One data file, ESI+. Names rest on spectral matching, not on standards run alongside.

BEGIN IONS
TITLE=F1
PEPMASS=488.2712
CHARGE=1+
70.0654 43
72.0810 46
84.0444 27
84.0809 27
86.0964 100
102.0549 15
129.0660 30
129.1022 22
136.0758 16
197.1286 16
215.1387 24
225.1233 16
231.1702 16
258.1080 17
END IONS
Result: Ion C21H38N5O8+, likely [M+H]+ of C21H37N5O8; structure open. tR 2.3 min.
Peaks:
  70.0654: C4H8N+
  72.0810: C4H10N+
  84.0444: C4H6NO+
  84.0809: C5H10N+
  86.0964: C5H12N+
  102.0549: C4H8NO2+
  129.0660: C5H9N2O2+
  129.1022: C6H13N2O+
  136.0758: C8H10NO+
  197.1286: C10H17N2O2+
  215.1387: C10H19N2O3+
  225.1233: C11H17N2O3+
  231.1702: C11H23N2O3+
  258.1080: C10H16N3O5+

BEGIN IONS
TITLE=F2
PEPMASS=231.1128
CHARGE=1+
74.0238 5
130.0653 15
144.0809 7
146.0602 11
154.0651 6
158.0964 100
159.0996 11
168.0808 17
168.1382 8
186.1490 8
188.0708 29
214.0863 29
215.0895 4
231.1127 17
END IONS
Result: Neutral formula C13H14N2O2 ([M+H]+); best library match Tetrahydroharman-3-carboxylic acid, SMILES CC1NC(C(=O)O)Cc2c1[nH]c1ccccc21. Class: Harmala alkaloids. tR 2.3 min.
Peaks:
  74.0238: C2H4NO2+
  130.0653: C9H8N+ indolylmethyl (quinolinium)
  144.0809: C10H10N+
  146.0602: C9H8NO+
  154.0651: C11H8N+
  158.0964: C11H12N+
  168.0808: C12H10N+
  188.0708: C11H10NO2+
  214.0863: C13H12NO2+
  231.1127: precursor

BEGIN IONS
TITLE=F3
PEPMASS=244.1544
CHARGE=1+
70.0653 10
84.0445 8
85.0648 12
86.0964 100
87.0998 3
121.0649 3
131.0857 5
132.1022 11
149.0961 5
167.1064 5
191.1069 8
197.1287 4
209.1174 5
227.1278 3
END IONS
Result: The ion is C12H22NO4+. Likely class: Carboxylic acids and derivatives. tR 2.3 min.
Peaks:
  70.0653: C4H8N+
  84.0445: C4H6NO+
  85.0648: C5H9O+
  86.0964: C5H12N+
  131.0857: C10H11+
  132.1022: C6H14NO2+
  149.0961: C10H13O+
  167.1064: C10H15O2+
  191.1069: C12H15O2+
  209.1174: C12H17O3+

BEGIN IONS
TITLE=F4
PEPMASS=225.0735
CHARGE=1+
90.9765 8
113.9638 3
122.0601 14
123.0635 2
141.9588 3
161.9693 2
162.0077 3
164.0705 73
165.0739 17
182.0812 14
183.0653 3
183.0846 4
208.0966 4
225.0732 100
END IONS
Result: No confident match or formula. tR 2.4 min.

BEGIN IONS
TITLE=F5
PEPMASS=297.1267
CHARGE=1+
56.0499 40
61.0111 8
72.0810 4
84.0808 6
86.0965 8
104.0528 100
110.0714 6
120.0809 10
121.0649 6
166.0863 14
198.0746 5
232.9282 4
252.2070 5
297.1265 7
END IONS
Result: Tentative: H-Met-Phe-OH (C14H20N2O3S, [M+H]+), CSCCC(N)C(=O)NC(Cc1ccccc1)C(=O)O, or a close isomer. Compound class: Carboxylic acids and derivatives. tR 2.4 min.
Peaks:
  56.0499: C3H6N+
  61.0111: C2H5S+
  72.0810: C4H10N+
  84.0808: C5H10N+
  86.0965: C5H12N+
  104.0528: C4H10NS+
  120.0809: C8H10N+
  166.0863: C9H12NO2+
  297.1265: precursor

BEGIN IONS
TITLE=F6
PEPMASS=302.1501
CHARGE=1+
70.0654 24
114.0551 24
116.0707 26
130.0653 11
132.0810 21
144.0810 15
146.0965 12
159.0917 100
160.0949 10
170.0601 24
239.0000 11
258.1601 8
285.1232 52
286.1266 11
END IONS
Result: C16H19N3O3, [M+H]+: trp-pro or an isomer (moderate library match). NC(Cc1c[nH]c2ccccc12)C(=O)N1CCCC1C(=O)O. (Carboxylic acids and derivatives). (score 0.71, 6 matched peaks). tR 2.5 min.
Peaks:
  132.0810: C9H10N+
  144.0810: C10H10N+
  159.0917: C10H11N2+
  170.0601: C11H8NO+
  285.1232: C16H17N2O3+

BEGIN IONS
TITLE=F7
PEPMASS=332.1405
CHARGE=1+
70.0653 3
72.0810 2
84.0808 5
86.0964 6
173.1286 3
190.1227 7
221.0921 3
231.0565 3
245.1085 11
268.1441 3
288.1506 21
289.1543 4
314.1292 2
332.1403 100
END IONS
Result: Ion C17H19FN3O3+, likely [M+H]+ of C17H18FN3O3; structure open. Likely class: Quinolines and derivatives. tR 2.5 min.
Peaks:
  70.0653: C4H8N+
  72.0810: C4H10N+
  84.0808: C5H10N+
  86.0964: C5H12N+
  190.1227: C12H16NO+
  221.0921: C11H13N2O3+
  231.0565: C12H8FN2O2+
  268.1441: C16H18N3O+
  288.1506: C16H19FN3O+
  314.1292: C17H17FN3O2+
  332.1403: precursor

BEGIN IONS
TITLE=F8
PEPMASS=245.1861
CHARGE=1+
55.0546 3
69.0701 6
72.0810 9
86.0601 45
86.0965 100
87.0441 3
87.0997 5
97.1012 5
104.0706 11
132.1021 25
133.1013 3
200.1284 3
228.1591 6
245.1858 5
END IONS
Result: Ion C12H25N2O3+, likely [M+H]+ of C12H24N2O3; structure open. Likely class: Carboxylic acids and derivatives. tR 2.5 min.
Candidates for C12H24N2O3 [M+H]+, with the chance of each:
  Leucylleucine, CC(C)CC(N)C(=O)NC(CC(C)C)C(=O)O, p=14%
  H-Leu-Ile-OH, CCC(C)C(NC(=O)C(N)CC(C)C)C(=O)O, p=3%
  none of these, p=83%
Peaks:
  69.0701: C5H9+
  72.0810: C4H10N+
  86.0601: C4H8NO+
  86.0965: C5H12N+
  97.1012: C7H13+
  104.0706: C4H10NO2+
  132.1021: C6H14NO2+
  228.1591: C12H22NO3+
  245.1858: precursor

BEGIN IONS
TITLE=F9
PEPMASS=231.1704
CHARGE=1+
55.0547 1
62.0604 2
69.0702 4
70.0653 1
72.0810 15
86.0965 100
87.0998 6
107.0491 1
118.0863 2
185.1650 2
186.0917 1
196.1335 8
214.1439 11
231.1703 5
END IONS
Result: The ion is C11H23N2O3+. Likely class: Carboxylic acids and derivatives. tR 2.5 min.
Peaks:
  69.0702: C5H9+
  72.0810: C4H10N+
  86.0965: C5H12N+
  196.1335: C11H18NO2+
  214.1439: C11H20NO3+
  231.1703: precursor

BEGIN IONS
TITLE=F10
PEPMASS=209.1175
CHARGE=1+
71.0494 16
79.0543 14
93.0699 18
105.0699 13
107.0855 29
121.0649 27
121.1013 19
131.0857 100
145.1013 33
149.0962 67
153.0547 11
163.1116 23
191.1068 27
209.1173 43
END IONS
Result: The ion is C12H17O3+. tR 2.5 min.
Peaks:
  71.0494: C4H7O+
  79.0543: C6H7+
  93.0699: C7H9+
  105.0699: C8H9+
  107.0855: C8H11+
  121.0649: C8H9O+
  121.1013: C9H13+
  131.0857: C10H11+
  145.1013: C11H13+
  149.0962: C10H13O+
  153.0547: C8H9O3+
  163.1116: C11H15O+
  191.1068: C12H15O2+
  209.1173: precursor

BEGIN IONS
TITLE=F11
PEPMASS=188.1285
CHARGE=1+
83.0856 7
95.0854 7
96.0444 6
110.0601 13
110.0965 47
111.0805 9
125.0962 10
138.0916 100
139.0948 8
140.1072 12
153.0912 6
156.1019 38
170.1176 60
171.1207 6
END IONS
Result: Ion C9H18NO3+, likely [M+H]+ of C9H17NO3; structure open. tR 2.5 min.
Peaks:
  83.0856: C6H11+
  95.0854: C7H11+
  96.0444: C5H6NO+
  110.0601: C6H8NO+
  110.0965: C7H12N+
  111.0805: C7H11O+
  125.0962: C8H13O+
  138.0916: C8H12NO+
  140.1072: C8H14NO+
  153.0912: C9H13O2+
  156.1019: C8H14NO2+
  170.1176: C9H16NO2+

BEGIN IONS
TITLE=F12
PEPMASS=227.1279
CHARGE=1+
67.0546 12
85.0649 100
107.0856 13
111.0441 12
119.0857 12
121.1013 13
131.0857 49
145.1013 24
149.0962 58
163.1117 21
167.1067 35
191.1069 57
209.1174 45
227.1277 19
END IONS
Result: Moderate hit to 12-hydroxyjasmonic acid, O=C(O)CC1CCC(=O)C1CC=CCCO; C12H18O4 as [M+H]+. The formula is firmer than the structure. Compound class: Lipids and lipid-like molecules / Fatty Acyls. tR 2.5 min.
Peaks:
  67.0546: C5H7+
  85.0649: C5H9O+
  111.0441: C6H7O2+
  119.0857: C9H11+
  131.0857: C10H11+
  145.1013: C11H13+
  149.0962: C10H13O+
  163.1117: C11H15O+
  167.1067: C10H15O2+
  191.1069: C12H15O2+
  209.1174: C12H17O3+
  227.1277: precursor

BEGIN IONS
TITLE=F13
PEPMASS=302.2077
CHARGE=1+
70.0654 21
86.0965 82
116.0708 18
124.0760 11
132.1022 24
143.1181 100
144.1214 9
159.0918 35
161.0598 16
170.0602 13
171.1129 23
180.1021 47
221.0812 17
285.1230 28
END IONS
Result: Ion C14H28N3O4+, likely [M+H]+ of C14H27N3O4; structure open. tR 2.6 min.
Candidates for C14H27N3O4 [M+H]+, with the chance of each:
  Gly-Ile-Ile, CCC(C)C(NC(=O)C(NC(=O)CN)C(C)CC)C(=O)O, p=7%
  Gly-Leu-Ile, CCC(C)C(NC(=O)C(CC(C)C)NC(=O)CN)C(=O)O, p=4%
  Gly-Ile-Leu, CCC(C)C(NC(=O)CN)C(=O)NC(CC(C)C)C(=O)O, p=3%
  none of these, p=86%
Peaks:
  70.0654: C4H8N+
  86.0965: C5H12N+
  116.0708: C5H10NO2+
  124.0760: C7H10NO+
  132.1022: C6H14NO2+
  143.1181: C7H15N2O+
  159.0918: C10H11N2+
  161.0598: C10H9O2+
  171.1129: C8H15N2O2+

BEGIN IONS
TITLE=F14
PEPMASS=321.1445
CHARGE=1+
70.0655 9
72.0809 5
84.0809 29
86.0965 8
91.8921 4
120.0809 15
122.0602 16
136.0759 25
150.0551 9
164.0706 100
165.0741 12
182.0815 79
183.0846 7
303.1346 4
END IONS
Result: Ion formula probably C16H21N2O5+. Another ion of the same compound would help confirm this. tR 2.6 min.
Peaks:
  70.0655: C4H8N+
  72.0809: C4H10N+
  84.0809: C5H10N+
  86.0965: C5H12N+
  120.0809: C8H10N+
  122.0602: C7H8NO+
  136.0759: C8H10NO+
  150.0551: C8H8NO2+
  164.0706: C9H10NO2+
  182.0815: C9H12NO3+
  303.1346: C16H19N2O4+

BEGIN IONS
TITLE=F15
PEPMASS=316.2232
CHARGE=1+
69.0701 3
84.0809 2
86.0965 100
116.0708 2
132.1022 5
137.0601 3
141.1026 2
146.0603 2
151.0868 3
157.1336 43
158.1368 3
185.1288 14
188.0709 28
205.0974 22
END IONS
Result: Ion C15H30N3O4+, likely [M+H]+ of C15H29N3O4; structure open. tR 2.6 min.
Candidates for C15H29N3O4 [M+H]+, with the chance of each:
  Ala-Ile-Ile, CCC(C)C(NC(=O)C(NC(=O)C(C)N)C(C)CC)C(=O)O, p=8%
  Ala-Ile-Leu, CCC(C)C(NC(=O)C(C)N)C(=O)NC(CC(C)C)C(=O)O, p=6%
  Ala-Leu-Ile, CCC(C)C(NC(=O)C(CC(C)C)NC(=O)C(C)N)C(=O)O, p=5%
  Ala-Leu-Leu, CC(C)CC(NC(=O)C(CC(C)C)NC(=O)C(C)N)C(=O)O, p=3%
  none of these, p=78%
Peaks:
  86.0965: C5H12N+
  132.1022: C6H14NO2+
  157.1336: C8H17N2O+
  185.1288: C9H17N2O2+

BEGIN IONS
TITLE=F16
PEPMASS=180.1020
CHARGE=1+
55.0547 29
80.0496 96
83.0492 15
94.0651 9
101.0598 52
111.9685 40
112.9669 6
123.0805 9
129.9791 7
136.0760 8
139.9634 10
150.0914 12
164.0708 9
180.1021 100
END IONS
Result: The ion is C10H14NO2+. tR 2.6 min.
Peaks:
  55.0547: C4H7+
  80.0496: C5H6N+
  83.0492: C5H7O+
  94.0651: C6H8N+
  101.0598: C5H9O2+
  123.0805: C8H11O+
  136.0760: C8H10NO+
  150.0914: C9H12NO+
  164.0708: C9H10NO2+
  180.1021: precursor

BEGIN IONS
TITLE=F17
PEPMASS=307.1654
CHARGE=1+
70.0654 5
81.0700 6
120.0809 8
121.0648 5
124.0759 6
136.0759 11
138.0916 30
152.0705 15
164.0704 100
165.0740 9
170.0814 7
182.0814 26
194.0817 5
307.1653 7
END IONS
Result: The ion is C16H23N2O4+. tR 2.9 min.
Peaks:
  70.0654: C4H8N+
  81.0700: C6H9+
  120.0809: C8H10N+
  121.0648: C8H9O+
  124.0759: C7H10NO+
  136.0759: C8H10NO+
  138.0916: C8H12NO+
  152.0705: C8H10NO2+
  164.0704: C9H10NO2+
  170.0814: C8H12NO3+
  182.0814: C9H12NO3+
  194.0817: C10H12NO3+
  307.1653: precursor

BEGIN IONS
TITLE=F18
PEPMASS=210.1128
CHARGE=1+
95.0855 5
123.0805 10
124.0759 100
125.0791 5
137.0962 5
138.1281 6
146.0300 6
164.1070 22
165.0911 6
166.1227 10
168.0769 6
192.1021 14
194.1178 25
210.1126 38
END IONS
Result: The ion is C11H16NO3+. tR 2.9 min.
Peaks:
  95.0855: C7H11+
  123.0805: C8H11O+
  124.0759: C7H10NO+
  137.0962: C9H13O+
  138.1281: C9H16N+
  164.1070: C10H14NO+
  165.0911: C10H13O2+
  166.1227: C10H16NO+
  192.1021: C11H14NO2+
  210.1126: precursor

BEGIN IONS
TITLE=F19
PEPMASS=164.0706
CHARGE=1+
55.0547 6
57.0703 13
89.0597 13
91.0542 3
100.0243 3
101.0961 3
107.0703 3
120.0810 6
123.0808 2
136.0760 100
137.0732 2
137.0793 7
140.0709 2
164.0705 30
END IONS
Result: The ion is C9H10NO2+. tR 2.9 min.
Peaks:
  55.0547: C4H7+
  120.0810: C8H10N+
  136.0760: C8H10NO+
  164.0705: precursor

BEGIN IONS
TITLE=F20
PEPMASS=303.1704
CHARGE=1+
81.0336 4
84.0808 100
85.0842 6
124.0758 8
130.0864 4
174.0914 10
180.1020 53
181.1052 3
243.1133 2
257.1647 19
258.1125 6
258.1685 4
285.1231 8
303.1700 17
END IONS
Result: The ion is C17H23N2O3+. tR 3.0 min.
Peaks:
  81.0336: C5H5O+
  84.0808: C5H10N+
  124.0758: C7H10NO+
  174.0914: C11H12NO+
  180.1020: C10H14NO2+
  257.1647: C16H21N2O+
  258.1125: C15H16NO3+
  303.1700: precursor

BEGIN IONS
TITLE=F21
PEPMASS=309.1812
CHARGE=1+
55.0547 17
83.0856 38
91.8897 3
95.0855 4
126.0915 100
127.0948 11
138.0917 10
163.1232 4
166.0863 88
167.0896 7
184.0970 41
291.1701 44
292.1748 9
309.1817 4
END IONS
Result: C16H25N2O4+ fits the precursor and fragments; [M+H]+ of C16H24N2O4. Structure not assigned. tR 3.0 min.
Peaks:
  55.0547: C4H7+
  83.0856: C6H11+
  95.0855: C7H11+
  126.0915: C7H12NO+
  138.0917: C8H12NO+
  166.0863: C9H12NO2+
  184.0970: C9H14NO3+
  291.1701: C16H23N2O3+
  309.1817: precursor

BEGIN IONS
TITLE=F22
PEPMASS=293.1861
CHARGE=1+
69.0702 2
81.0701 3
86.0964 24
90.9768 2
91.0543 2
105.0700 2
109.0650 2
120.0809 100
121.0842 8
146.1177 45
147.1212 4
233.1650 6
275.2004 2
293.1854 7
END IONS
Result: Ion C16H25N2O3+, likely [M+H]+ of C16H24N2O3; structure open. Likely class: Carboxylic acids and derivatives. tR 3.0 min.
Candidates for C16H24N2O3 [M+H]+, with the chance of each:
  COC(=O)C(CC(C)C)NC(=O)C(N)Cc1ccccc1, p=46%
  COC(=O)C(Cc1ccccc1)NC(=O)C(N)CC(C)C, p=7%
  CCC(C)C(NC(=O)C(N)Cc1ccccc1)C(=O)OC (in silico), p=3%
  none of these, p=44%
Peaks:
  86.0964: C5H12N+
  120.0809: C8H10N+
  146.1177: C7H16NO2+
  233.1650: C14H21N2O+
  293.1854: precursor

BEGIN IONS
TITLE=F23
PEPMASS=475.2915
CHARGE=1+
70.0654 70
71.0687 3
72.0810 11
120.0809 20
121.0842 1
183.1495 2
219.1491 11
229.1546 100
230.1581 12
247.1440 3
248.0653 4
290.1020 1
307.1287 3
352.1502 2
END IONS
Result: The ion is C25H39N4O5+. Likely class: Polypeptides. tR 3.1 min.
Peaks:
  70.0654: C4H8N+
  72.0810: C4H10N+
  120.0809: C8H10N+
  219.1491: C13H19N2O+
  229.1546: C11H21N2O3+

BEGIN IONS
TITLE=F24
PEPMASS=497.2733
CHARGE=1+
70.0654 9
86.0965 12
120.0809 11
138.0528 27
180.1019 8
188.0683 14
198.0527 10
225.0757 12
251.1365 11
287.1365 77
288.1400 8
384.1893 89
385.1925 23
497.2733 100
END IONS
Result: Ion C25H38N4NaO5+, likely [M+Na]+ of C25H38N4O5; structure open. Likely class: Polypeptides. tR 3.1 min.
Candidates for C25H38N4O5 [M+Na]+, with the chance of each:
  CCC(C)C(NC(=O)C1CCCN1C(=O)C(Cc1ccccc1)NC(=O)C(N)C(C)C)C(=O)O (in silico), p=7%
  CC(C)CC(NC(=O)C1CCCN1C(=O)C(Cc1ccccc1)NC(=O)C(N)C(C)C)C(=O)O (in silico), p=6%
  none of these, p=87%
Peaks:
  70.0654: C4H8N+
  86.0965: C5H12N+
  120.0809: C8H10N+
  138.0528: C5H9NNaO2+
  180.1019: C10H14NO2+
  188.0683: C9H11NNaO2+
  198.0527: C10H9NNaO2+
  251.1365: C11H20N2NaO3+
  287.1365: C14H20N2NaO3+
  384.1893: C19H27N3NaO4+
  497.2733: precursor

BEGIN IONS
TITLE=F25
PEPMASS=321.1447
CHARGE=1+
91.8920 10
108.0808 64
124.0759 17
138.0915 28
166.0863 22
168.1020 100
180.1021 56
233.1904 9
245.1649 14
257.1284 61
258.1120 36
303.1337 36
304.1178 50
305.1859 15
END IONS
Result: The ion is C16H21N2O5+. tR 3.1 min.
Peaks:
  108.0808: C7H10N+
  124.0759: C7H10NO+
  138.0915: C8H12NO+
  166.0863: C9H12NO2+
  168.1020: C9H14NO2+
  180.1021: C10H14NO2+
  257.1284: C15H17N2O2+
  258.1120: C15H16NO3+
  303.1337: C16H19N2O4+
  304.1178: C16H18NO5+

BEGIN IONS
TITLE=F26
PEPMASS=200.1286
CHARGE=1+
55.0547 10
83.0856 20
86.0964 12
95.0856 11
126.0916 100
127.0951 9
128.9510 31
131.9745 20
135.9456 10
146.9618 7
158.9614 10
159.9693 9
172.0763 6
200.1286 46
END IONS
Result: The ion is C10H18NO3+. tR 3.1 min.
Peaks:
  55.0547: C4H7+
  83.0856: C6H11+
  86.0964: C5H12N+
  95.0856: C7H11+
  126.0916: C7H12NO+
  200.1286: precursor

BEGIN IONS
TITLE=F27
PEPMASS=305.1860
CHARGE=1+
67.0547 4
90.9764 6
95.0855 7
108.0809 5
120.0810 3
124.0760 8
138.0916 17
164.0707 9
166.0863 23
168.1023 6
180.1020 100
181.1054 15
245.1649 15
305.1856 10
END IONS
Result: The ion is C17H25N2O3+. tR 3.2 min.
Peaks:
  95.0855: C7H11+
  108.0809: C7H10N+
  124.0760: C7H10NO+
  138.0916: C8H12NO+
  164.0707: C9H10NO2+
  166.0863: C9H12NO2+
  168.1023: C9H14NO2+
  180.1020: C10H14NO2+
  245.1649: C15H21N2O+
  305.1856: precursor

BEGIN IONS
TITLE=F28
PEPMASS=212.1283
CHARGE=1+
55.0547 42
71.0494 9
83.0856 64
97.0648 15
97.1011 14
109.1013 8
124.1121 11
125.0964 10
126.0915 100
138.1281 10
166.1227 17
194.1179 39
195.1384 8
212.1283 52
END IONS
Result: The ion is C11H18NO3+. tR 3.2 min.
Peaks:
  55.0547: C4H7+
  71.0494: C4H7O+
  83.0856: C6H11+
  97.0648: C6H9O+
  97.1011: C7H13+
  109.1013: C8H13+
  124.1121: C8H14N+
  125.0964: C8H13O+
  126.0915: C7H12NO+
  138.1281: C9H16N+
  166.1227: C10H16NO+
  194.1179: C11H16NO2+
  212.1283: precursor

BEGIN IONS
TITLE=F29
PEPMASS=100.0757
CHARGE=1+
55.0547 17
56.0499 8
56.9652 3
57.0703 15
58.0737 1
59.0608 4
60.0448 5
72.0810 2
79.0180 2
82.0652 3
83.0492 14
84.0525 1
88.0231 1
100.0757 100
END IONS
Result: The ion is C5H10NO+. tR 3.2 min.
Peaks:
  55.0547: C4H7+
  56.0499: C3H6N+
  57.0703: C4H9+
  60.0448: C2H6NO+
  72.0810: C4H10N+
  82.0652: C5H8N+
  83.0492: C5H7O+
  100.0757: precursor

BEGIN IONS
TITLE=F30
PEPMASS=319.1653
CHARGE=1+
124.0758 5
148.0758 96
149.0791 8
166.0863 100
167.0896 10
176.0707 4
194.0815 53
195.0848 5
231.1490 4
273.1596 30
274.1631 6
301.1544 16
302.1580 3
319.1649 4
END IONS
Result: Ion C17H23N2O4+, likely [M+H]+ of C17H22N2O4; structure open. tR 3.2 min.
Peaks:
  124.0758: C7H10NO+
  148.0758: C9H10NO+
  166.0863: C9H12NO2+
  194.0815: C10H12NO3+
  273.1596: C16H21N2O2+
  301.1544: C17H21N2O3+
  319.1649: precursor

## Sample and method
Sample origin: Homo sapiens
Instrument: Q Exactive
Preparation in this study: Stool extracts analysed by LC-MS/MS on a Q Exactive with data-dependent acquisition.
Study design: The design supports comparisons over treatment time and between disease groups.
Sample metadata: time: week 4; clinical group: Crohn's disease; material: feces
Title: Untargeted Metabolomics Samples UCSD
Accession: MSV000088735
